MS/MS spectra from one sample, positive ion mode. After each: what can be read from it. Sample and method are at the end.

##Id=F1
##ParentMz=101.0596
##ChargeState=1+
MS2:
(53.0390, 1)
(55.0547, 100) "C4H7+ (loss of CH2O2)"
(56.0499, 47)
(57.0339, 3)
(57.0532, 3)
(59.0495, 32) "C3H7O+ (loss of C2H2O)"
(72.0809, 7)
(82.0651, 2)
(83.0491, 19) "C5H7O+ (loss of H2O)"
(101.0596, 42) "precursor"
-> The ion is C5H9O2+. It comes off at 0.3 min.

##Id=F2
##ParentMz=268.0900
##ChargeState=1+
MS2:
(72.0810, 32) "C4H10N+ (loss of C5H5N2NaO5)"
(86.0965, 7) "C5H12N+ (loss of C4H3N2NaO5)"
(100.0756, 8) "C5H10NO+ (loss of C4H5N2NaO4)"
(101.0597, 25) "C5H9O2+ (loss of C4H6N3NaO3)"
(113.0209, 9) "C3H6NaO3+ (loss of C6H9N3O2)"
(118.0862, 100) "C5H12NO2+ (loss of C4H3N2NaO3)"
(132.1019, 3)
(136.0480, 15) "C4H7N3NaO+ (loss of C5H8O4)"
(136.0616, 26)
(137.0457, 17)
(155.0314, 7) "C5H8NaO4+ (loss of C4H7N3O)"
(178.0586, 16) "C6H9N3NaO2+ (loss of C3H6O3)"
(183.1125, 3)
(190.9886, 3)
(197.1280, 5)
(208.0691, 3)
(249.1157, 4)
(268.0899, 47) "precursor"
-> The ion is C9H15N3NaO5+. Another ion of the same compound would help confirm this. It comes off at 0.3 min.

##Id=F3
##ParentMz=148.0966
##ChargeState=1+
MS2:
(60.0811, 7) "C3H10N+ (loss of C3H4O3)"
(61.0845, 4)
(67.0545, 4) "C5H7+ (loss of CH7NO3)"
(74.0238, 14) "C2H4NO2+ (loss of C4H10O)"
(74.0602, 2)
(84.0444, 19) "C4H6NO+ (loss of C2H8O2)"
(84.0808, 100) "C5H10N+ (loss of CH2O2 + H2O)"
(85.0648, 5) "C5H9O+ (loss of CH5NO2)"
(85.0840, 6)
(87.0440, 10) "C4H7O2+ (loss of C2H7NO)"
(88.0473, 12)
(102.0548, 7) "C4H8NO2+ (loss of C2H6O)"
(102.0912, 10) "C5H12NO+ (loss of CH2O2)"
(113.0595, 3)
(119.0371, 3)
(130.0497, 5)
(130.0861, 26) "C6H12NO2+ (loss of H2O)"
(148.0967, 5) "precursor"
-> The ion is C6H14NO3+. Class: Carboxylic acids and derivatives. It comes off at 0.3 min.

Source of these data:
Species: Homo sapiens
Instrument: Q Exactive
Study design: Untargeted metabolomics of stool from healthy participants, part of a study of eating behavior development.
Extract: ethanol-water (9:1)
Material: stool
Clinical group: healthy
Method: C18 RP-UHPLC, Q Exactive, positive mode
Dataset: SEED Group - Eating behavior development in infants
Tags: Metabolomics
MassIVE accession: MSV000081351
